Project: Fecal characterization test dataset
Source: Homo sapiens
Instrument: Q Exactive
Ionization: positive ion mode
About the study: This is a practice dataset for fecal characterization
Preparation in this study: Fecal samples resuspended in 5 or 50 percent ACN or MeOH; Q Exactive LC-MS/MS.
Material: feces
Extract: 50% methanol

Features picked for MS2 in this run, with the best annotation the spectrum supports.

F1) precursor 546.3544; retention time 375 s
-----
60.081; 0.058 C3H10N+
86.096; 0.229 C5H12N+
104.107; 0.871 C5H14NO+
125.000; 0.078 C2H6O4P+
184.073; 1.000 C5H15NO4P+
546.358; 0.067 precursor
-----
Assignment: Lipid: LPC 20:3 (C28H52NO7P, [M+H]+).

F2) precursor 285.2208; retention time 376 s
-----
69.070; 0.060 C5H9+
81.070; 0.074 C6H9+
95.086; 0.050 C7H11+ loss of C13H18O
129.070; 0.448 C10H9+ loss of C10H20O
131.085; 0.062 C10H11+ loss of C10H18O
143.086; 0.046 C11H11+ loss of C9H18O
145.101; 0.274 C11H13+ loss of C9H16O
157.101; 0.261 C12H13+ loss of C8H16O
169.101; 0.061 C13H13+ loss of C7H16O
171.116; 0.081 C13H15+ loss of C7H14O
183.117; 0.088 C14H15+ loss of C6H14O
197.132; 0.084 C15H17+ loss of C5H12O
201.127; 0.059 C14H17O+ loss of C6H12
201.164; 0.078 C15H21+ loss of C5H8O
225.164; 0.051 C17H21+ loss of C3H8O
241.195; 0.081 C18H25+ loss of C2H4O
267.210; 0.230 C20H27+ loss of H2O
285.220; 1.000 precursor
-----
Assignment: Ion formula C20H29O+; adduct and structure open. (p = 1.00)

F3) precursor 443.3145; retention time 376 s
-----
69.070; 0.090 C5H9+
81.070; 0.128 C6H9+
83.049; 0.069 C5H7O+
95.085; 0.250 C7H11+
105.070; 0.068 C8H9+
107.086; 0.094 C8H11+
109.101; 0.253 C8H13+
121.101; 0.110 C9H13+
133.101; 0.078 C10H13+
135.116; 0.078 C10H15+
149.096; 0.816 C10H13O+
150.099; 0.240
151.075; 1.000 C9H11O2+
159.117; 0.072 C12H15+
161.132; 0.063 C12H17+
191.106; 0.418 C12H15O2+
205.122; 0.113 C13H17O2+
415.387; 0.063
-----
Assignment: Ion formula C28H43O4+; adduct and structure open. (p = 0.99).
Possible structures for C28H42O4 [M+H]+ (probability): CC(=CCCC(C)=CCCC1(C)CCc2cc(O)c(C)c(C)c2O1)CCC=C(CO)CO (0.10) | CC(=CCCC1(C)CCc2c(C)c(O)cc(C)c2O1)CCC=C(C)CCCC(C)C(=O)O (0.04) | COc1cc(C)c2c(c1)CCC(C)(CCC=C(C)CCC=C(C)CCCC(C)C(=O)O)O2 (0.03) | something else (0.83)

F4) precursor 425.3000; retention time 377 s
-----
69.070; 0.118 C5H9+
81.070; 0.434 C6H9+
95.086; 0.348 C7H11+
107.085; 0.278 C8H11+
109.101; 0.395 C8H13+
119.085; 0.135 C9H11+
121.101; 0.351 C9H13+
123.117; 0.131 C9H15+
133.101; 0.119 C10H13+
135.117; 0.132 C10H15+
145.101; 0.117 C11H13+
149.096; 0.550 C10H13O+
149.133; 0.132 C11H17+
151.075; 1.000 C9H11O2+
165.091; 0.265 C10H13O2+
191.106; 0.287 C12H15O2+
201.165; 0.202 C15H21+
203.179; 0.134 C15H23+
-----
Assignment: Best formula C23H40N2O5 as [M+H]+; not identified further.

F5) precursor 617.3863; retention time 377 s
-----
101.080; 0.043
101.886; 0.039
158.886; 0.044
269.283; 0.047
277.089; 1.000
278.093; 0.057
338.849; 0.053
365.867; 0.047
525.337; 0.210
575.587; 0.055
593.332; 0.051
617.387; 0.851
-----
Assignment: Unassigned.

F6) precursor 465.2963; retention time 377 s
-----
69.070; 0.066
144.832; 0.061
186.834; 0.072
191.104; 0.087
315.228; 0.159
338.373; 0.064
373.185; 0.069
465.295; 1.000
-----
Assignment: Unknown.

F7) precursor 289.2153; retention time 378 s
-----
69.070; 0.076 C5H9+
81.070; 0.186 C6H9+
83.086; 0.076 C6H11+
90.977; 0.084
91.054; 0.175 C7H7+ loss of C12H22O2
95.085; 0.188 C7H11+ loss of C12H18O2
105.070; 0.300 C8H9+ loss of C11H20O2
107.086; 0.079 C8H11+ loss of C11H18O2
109.101; 0.073 C8H13+ loss of C11H16O2
119.085; 0.375 C9H11+ loss of C10H18O2
133.101; 0.263 C10H13+ loss of C9H16O2
145.101; 0.234 C11H13+ loss of C8H16O2
147.117; 0.336 C11H15+ loss of C8H14O2
159.117; 0.281 C12H15+ loss of C7H14O2
161.133; 0.098 C12H17+ loss of C7H12O2
233.081; 0.103
257.188; 0.153
289.215; 1.000 precursor
-----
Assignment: Ion formula C19H29O2+; adduct and structure open. (p = 1.00)

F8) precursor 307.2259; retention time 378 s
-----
55.055; 0.191 C4H7+
57.070; 0.178 C4H9+
67.054; 0.200 C5H7+
69.070; 0.171 C5H9+
81.070; 0.314 C6H9+
85.065; 0.218 C5H9O+
91.054; 0.185 C7H7+
93.070; 0.265 C7H9+
95.049; 0.206 C6H7O+
95.086; 0.267 C7H11+
107.085; 0.234 C8H11+
109.101; 0.206 C8H13+ loss of C11H18O3
119.086; 0.213 C9H11+ loss of C10H20O3
133.101; 0.211 C10H13+ loss of C9H18O3
137.096; 1.000 C9H13O+ loss of C10H18O2
219.174; 0.202 C15H23O+ loss of C4H8O2
275.201; 0.448 C18H27O2+ loss of CH4O
307.229; 0.278 precursor
-----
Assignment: Ion formula C19H31O3+; adduct and structure open. (p = 1.00)

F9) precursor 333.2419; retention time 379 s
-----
55.055; 0.030
81.070; 0.039
95.085; 0.070 C7H11+
123.044; 1.000 C7H7O2+
124.047; 0.030
163.075; 0.032
331.135; 0.031
333.243; 0.116 precursor
-----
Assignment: Ion formula C21H33O3+; adduct and structure open. (p = 0.99)

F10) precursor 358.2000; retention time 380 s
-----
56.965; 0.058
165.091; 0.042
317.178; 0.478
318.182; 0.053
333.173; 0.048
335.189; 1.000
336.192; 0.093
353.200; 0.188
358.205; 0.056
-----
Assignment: Not annotated.

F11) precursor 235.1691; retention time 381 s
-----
57.070; 0.178 C4H9+ loss of C11H14O2
67.055; 0.025 C5H7+ loss of C10H16O2
79.054; 0.034 C6H7+ loss of C9H16O2
81.070; 0.065 C6H9+ loss of C9H14O2
93.070; 0.099 C7H9+ loss of C8H14O2
95.086; 0.084 C7H11+ loss of C8H12O2
105.070; 0.031 C8H9+ loss of C7H14O2
107.086; 0.092 C8H11+ loss of C7H12O2
119.085; 0.036 C9H11+ loss of C6H12O2
121.101; 0.133 C9H13+ loss of C6H10O2
133.101; 0.078 C10H13+ loss of C5H10O2
147.117; 0.025 C11H15+ loss of C4H8O2
161.132; 0.143 C12H17+ loss of C3H6O2
171.033; 0.032
179.107; 0.218 C11H15O2+ loss of C4H8
189.044; 0.025
217.159; 0.030 C15H21O+ loss of H2O
235.169; 1.000 precursor
-----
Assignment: Ion formula C15H23O2+; adduct and structure open. (p = 1.00)

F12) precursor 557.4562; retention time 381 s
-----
67.055; 0.258 C5H7+
69.070; 0.170 C5H9+
81.070; 0.409 C6H9+
83.086; 0.163 C6H11+
93.070; 0.154 C7H9+
95.086; 0.347 C7H11+
105.070; 0.248 C8H9+
107.086; 0.143 C8H11+
109.101; 0.184 C8H13+
119.085; 0.316 C9H11+
123.117; 0.133 C9H15+
131.085; 0.167 C10H11+
133.101; 0.166 C10H13+
145.101; 0.176 C11H13+
147.117; 0.130 C11H15+
161.133; 0.164 C12H17+
175.148; 0.145 C13H19+
557.457; 1.000 precursor
-----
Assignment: Ion formula C36H61O4+; adduct and structure open. Likely class: Fatty Acyls. (p = 1.00)

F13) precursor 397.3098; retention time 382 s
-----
81.070; 0.482 C6H9+
85.028; 0.482 C4H5O2+
95.086; 0.299 C7H11+
107.086; 0.156 C8H11+
109.101; 0.316 C8H13+
121.102; 0.093 C9H13+
131.086; 0.087 C10H11+
133.101; 0.272 C10H13+
135.117; 0.143 C10H15+
147.117; 0.237 C11H15+
159.117; 0.091 C12H15+
161.133; 0.093 C12H17+
171.117; 0.090 C13H15+
199.149; 0.090 C15H19+ loss of C12H22O2
213.164; 0.108 C16H21+ loss of C11H20O2
255.211; 0.085 C19H27+ loss of C8H14O2
379.302; 0.133
397.309; 1.000 precursor
-----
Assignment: Ion formula C27H41O2+; adduct and structure open. (p = 0.91)

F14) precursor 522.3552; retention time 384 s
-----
60.081; 0.048 C3H10N+
86.096; 0.214 C5H12N+
104.107; 0.892 C5H14NO+
125.000; 0.087 C2H6O4P+
184.073; 1.000 C5H15NO4P+
504.341; 0.043
522.356; 0.087 precursor
-----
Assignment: Fragments are those of a lysophosphatidylcholine. Mass fits LPC 18:1, C26H52NO7P, as [M+H]+. The chain is known only by its carbons and double bonds.

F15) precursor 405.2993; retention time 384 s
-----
81.070; 0.143 C6H9+
95.086; 0.131 C7H11+
107.085; 0.108 C8H11+
109.101; 0.130 C8H13+
145.101; 0.577 C11H13+
147.117; 0.113 C11H15+
149.133; 0.217 C11H17+
185.133; 0.109 C14H17+
199.148; 0.116 C15H19+
201.164; 0.142 C15H21+
213.164; 0.197 C16H21+ loss of C9H20O4
215.180; 0.202 C16H23+ loss of C9H18O4
309.257; 1.000 C23H33+ loss of C2H8O4
310.259; 0.141
337.252; 0.281 C24H33O+ loss of CH8O3
355.263; 0.515 C24H35O2+ loss of CH6O2
369.279; 0.192 C25H37O2+ loss of 2 H2O
373.274; 0.249 C24H37O3+ loss of CH4O
-----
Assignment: methyl (3alpha)-3-hydroxy-12-oxocholan-24-oate, C25H40O4, [M+H]+, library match (level 2). SMILES COC(=O)CCC(C)C1CCC2C3CCC4CC(O)CCC4(C)C3CC(=O)C12C

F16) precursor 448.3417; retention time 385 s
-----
55.055; 0.054 C4H7+
60.081; 0.241 C3H10N+
67.055; 0.115 C5H7+
69.070; 0.059 C5H9+
79.054; 0.076 C6H7+
81.070; 0.205 C6H9+
85.028; 1.000 C4H5O2+
91.054; 0.051 C7H7+
93.070; 0.122 C7H9+
95.086; 0.176 C7H11+
107.085; 0.067 C8H11+
109.101; 0.059 C8H13+
119.086; 0.048 C9H11+
121.101; 0.096 C9H13+
133.101; 0.061 C10H13+
144.102; 0.056 C7H14NO2+
147.117; 0.050 C11H15+
448.342; 0.578 precursor
-----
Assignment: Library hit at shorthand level: CAR 20:4 | C27H45NO4 | [M+H]+.

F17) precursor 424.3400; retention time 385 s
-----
55.055; 0.037
60.081; 0.157 C3H10N+
69.070; 0.075 C5H9+
81.070; 0.052 C6H9+
83.086; 0.054 C6H11+
85.028; 1.000 C4H5O2+
95.085; 0.055 C7H11+
97.101; 0.038
109.101; 0.034
144.102; 0.039
165.091; 0.050 C10H13O2+
424.342; 0.417 precursor
-----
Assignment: Ion formula C25H46NO4+; adduct and structure open. Likely class: Fatty Acyls. (p = 1.00)

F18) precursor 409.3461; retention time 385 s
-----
81.070; 0.557 C6H9+
95.085; 0.665 C7H11+
107.086; 0.471 C8H11+
109.101; 0.543 C8H13+
119.086; 0.432 C9H11+
121.101; 0.343 C9H13+
130.050; 0.573
133.101; 0.332 C10H13+
135.117; 0.335 C10H15+
145.101; 0.310 C11H13+
147.117; 0.341 C11H15+
149.133; 0.338 C11H17+
159.117; 0.296 C12H15+
161.133; 0.316 C12H17+
175.148; 0.350 C13H19+
201.164; 0.501 C15H21+
203.180; 0.429 C15H23+
409.348; 1.000 precursor
-----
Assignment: Ion formula C29H45O+; adduct and structure open. (p = 1.00)

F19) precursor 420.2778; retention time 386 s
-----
81.070; 0.064 C6H9+
89.005; 0.069 C3H5OS+
95.085; 0.170 C7H11+
105.070; 0.061 C8H9+
109.101; 0.063 C8H13+
120.011; 0.233 C3H6NO2S+
122.027; 0.052 C3H8NO2S+
135.116; 0.050 C10H15+
160.044; 0.052
173.133; 0.055 C13H17+
179.037; 0.376 C6H11O4S+
196.064; 0.232 C6H14NO4S+
312.252; 0.137 C18H34NO3+ loss of C3H8O2S
337.205; 1.000 C16H33O5S+ loss of C5H9N
338.208; 0.234
344.224; 0.182 C18H34NO3S+ loss of C3H8O2
355.214; 0.206
356.218; 0.064
-----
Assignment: Likely formula C21H41NO5S ([M+H]+, ion C21H42NO5S+). (p = 0.95).
Possible structures for C21H41NO5S [M+H]+ (probability): CCCCCCCCCCCCCCC(=O)NC(CSCC(O)CO)C(=O)O (in silico) (0.22) | something else (0.78)

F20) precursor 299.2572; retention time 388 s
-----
55.055; 0.373 C4H7+
57.070; 0.365 C4H9+
67.055; 0.406 C5H7+
69.070; 0.977 C5H9+
81.070; 0.712 C6H9+
83.086; 0.846 C6H11+
93.070; 0.319 C7H9+
95.086; 0.749 C7H11+
97.101; 1.000 C7H13+
107.086; 0.346 C8H11+ loss of C10H24O3
109.101; 0.582 C8H13+ loss of C10H22O3
111.117; 0.322 C8H15+ loss of C10H20O3
121.101; 0.369 C9H13+ loss of C9H22O3
123.117; 0.341 C9H15+ loss of C9H20O3
135.117; 0.289 C10H15+ loss of C8H20O3
149.132; 0.279 C11H17+ loss of C7H18O3
245.227; 0.350 C18H29+ loss of 3 H2O
263.238; 0.396 C18H31O+ loss of 2 H2O
-----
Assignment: Ion formula C18H35O3+; adduct and structure open. (p = 1.00)

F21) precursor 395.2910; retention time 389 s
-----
67.054; 0.072 C5H7+
69.070; 0.099 C5H9+
70.029; 0.118 C3H4NO+
74.024; 0.086 C2H4NO2+
81.070; 0.193 C6H9+
83.086; 0.044 C6H11+
87.055; 0.543 C3H7N2O+
88.039; 0.967 C3H6NO2+
95.085; 0.183 C7H11+
109.101; 0.119 C8H13+
133.061; 1.000 C4H9N2O3+
133.101; 0.045 C10H13+
135.117; 0.048 C10H15+
147.116; 0.085 C11H15+
247.167; 0.187
335.169; 0.047
353.178; 0.043
354.180; 0.078
-----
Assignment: Level 3: C22H38N2O4 | [M+H]+ | FA 18:2 amide of asparagine or isomer. The chain is known only by its carbons and double bonds.

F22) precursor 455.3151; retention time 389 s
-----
55.055; 0.170 C4H7+
81.070; 0.177 C6H9+
83.049; 0.305 C5H7O+
95.086; 0.263 C7H11+
109.101; 0.200 C8H13+
119.085; 0.220 C9H11+
121.101; 0.171 C9H13+
133.101; 0.104 C10H13+
149.096; 1.000 C10H13O+
155.011; 0.420
159.117; 0.184 C12H15+
161.132; 0.221 C12H17+
185.133; 0.209 C14H17+
187.148; 0.248 C14H19+
199.148; 0.167 C15H19+
205.159; 0.159 C14H21O+
409.310; 0.264 C28H41O2+ loss of CH2O2
437.302; 0.162
-----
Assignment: Ion formula C29H43O4+; adduct and structure open. (p = 0.98).
Possible structures for C29H42O4 [M+H]+ (probability): CC1(C)CCC2(C(=O)O)CCC3C(=CC(=O)C4C3(C)CCC3C(C)(C)C(=O)CCC34C)C2C1 (0.19) | CC1C(=O)CCC2(C)C3=CC(=O)C4C5CC(C)(C)CCC5(C(=O)O)CCC4(C)C3(C)CCC12 (0.05) | C=C1CCC2(C(=O)O)CCC3(C)C(=CCC4C5(C)CCC(O)C(C)(C=O)C5CCC43C)C2C1 (0.03) | something else (0.73)

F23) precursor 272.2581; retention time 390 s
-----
57.070; 0.054 C4H9+
62.060; 1.000 C2H8NO+
69.070; 0.037
71.086; 0.033
81.070; 0.034
95.085; 0.101 C7H11+ loss of C9H23NO2
254.247; 0.035
255.232; 0.131 C16H31O2+ loss of NH3
272.259; 0.049 precursor
-----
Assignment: Level 3: NAE 14:0 | C16H33NO2 | [M+H]+.

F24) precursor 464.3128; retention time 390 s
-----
67.055; 0.059 C5H7+
69.070; 0.053 C5H9+
70.065; 0.048 C4H8N+
81.070; 0.078 C6H9+
83.086; 0.043 C6H11+
84.081; 0.113 C5H10N+
95.086; 0.095 C7H11+
97.101; 0.036
98.984; 0.053 H4O4P+
109.101; 0.044 C8H13+
155.010; 0.072 C3H8O5P+
292.300; 1.000 C20H38N+ loss of C3H9O6P
293.303; 0.091
310.310; 0.627 C20H40NO+ loss of C3H7O5P
311.313; 0.057
390.276; 0.071 C20H41NO4P+ loss of C3H6O2
446.303; 0.244 C23H45NO5P+ loss of H2O
464.313; 0.244 precursor
-----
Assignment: Likely formula C23H46NO6P ([M+H]+, ion C23H47NO6P+). (p = 0.98).
Possible structures for C23H46NO6P [M+H]+ (probability): CCCCCC=CCC=CCCCCCCCCNCCOP(=O)(O)OCC(O)CO (in silico) (0.13) | something else (0.87)

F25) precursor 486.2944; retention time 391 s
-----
120.966; 0.075
145.998; 0.077 C2H6NNaO3P+
176.992; 0.481 C3H7NaO5P+
195.002; 0.059 C3H9NaO6P+
425.243; 0.102 C21H39NaO5P+ loss of C2H7NO
443.253; 1.000 C21H41NaO6P+ loss of C2H5N
444.256; 0.094
486.300; 0.131 precursor
-----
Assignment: Lipid LPE O-18:2 (C23H46NO6P, [M+Na]+); chains and positions are not fixed. (p = 0.90)

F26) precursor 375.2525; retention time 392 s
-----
60.045; 0.156
81.070; 0.136 C6H9+
88.039; 0.086
95.085; 0.174 C7H11+
106.050; 0.432
137.060; 0.570 C8H9O2+
149.097; 0.107 C10H13O+
150.067; 0.201 C9H10O2+•
151.075; 1.000 C9H11O2+
152.081; 0.107
177.091; 0.558 C11H13O2+ loss of C12H22O2
189.091; 0.308 C12H13O2+ loss of C11H22O2
191.107; 0.988 C12H15O2+ loss of C11H20O2
203.107; 0.098 C13H15O2+ loss of C10H20O2
205.122; 0.293 C13H17O2+ loss of C10H18O2
335.166; 0.188
351.186; 0.141
375.251; 0.544 precursor
-----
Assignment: Ion formula C23H35O4+; adduct and structure open. (p = 1.00)

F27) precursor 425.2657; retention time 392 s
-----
69.070; 0.072 C5H9+
81.070; 0.093 C6H9+
85.029; 0.108 C4H5O2+
95.086; 0.113 C7H11+
107.085; 0.037 C8H11+
109.101; 0.083 C8H13+
121.101; 0.052 C9H13+
123.117; 0.048 C9H15+
133.101; 0.039 C10H13+
145.101; 0.039 C11H13+
149.096; 0.053 C10H13O+
149.132; 0.039 C11H17+
151.076; 0.103 C9H11O2+
161.133; 0.043 C12H17+
165.091; 0.430 C10H13O2+
191.107; 0.087 C12H15O2+
205.122; 0.052 C13H17O2+
425.266; 1.000 precursor
-----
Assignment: Likely formula C25H38O4 ([M+Na]+, ion C25H38NaO4+). Another ion of the same compound would help confirm this. (p = 0.91)

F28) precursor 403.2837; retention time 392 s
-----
95.085; 0.088 C7H11+
109.101; 0.102 C8H13+
133.101; 0.114 C10H13+
145.101; 0.281 C11H13+
147.117; 0.653 C11H15+
159.117; 0.084 C12H15+
161.133; 0.108 C12H17+
199.148; 0.097 C15H19+
213.163; 0.170 C16H21+ loss of C9H18O4
231.174; 0.078 C16H23O+ loss of C9H16O3
307.241; 0.144
325.252; 1.000 C23H33O+ loss of C2H6O3
326.255; 0.148
335.237; 0.168 C24H31O+ loss of CH8O3
353.249; 0.304 C24H33O2+ loss of CH6O2
371.258; 0.563 C24H35O3+ loss of CH4O
372.261; 0.085
403.288; 0.111 precursor
-----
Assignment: Ion formula C25H39O4+; adduct and structure open. (p = 1.00)

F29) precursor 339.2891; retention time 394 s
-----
55.055; 0.267 C4H7+
57.034; 0.262 C3H5O+
57.070; 0.205 C4H9+
67.055; 0.327 C5H7+
69.070; 0.626 C5H9+
71.086; 0.136 C5H11+
81.070; 0.548 C6H9+
83.086; 0.506 C6H11+
93.070; 0.197 C7H9+
95.086; 0.701 C7H11+
97.101; 0.357 C7H13+
107.085; 0.165 C8H11+
109.101; 0.380 C8H13+
121.101; 0.289 C9H13+
123.117; 0.156 C9H15+
135.117; 0.239 C10H15+
149.132; 0.161 C11H17+ loss of C10H22O3
339.289; 1.000 precursor
-----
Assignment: Ion formula C21H39O3+; adduct and structure open. May be an in-source fragment. (p = 1.00)
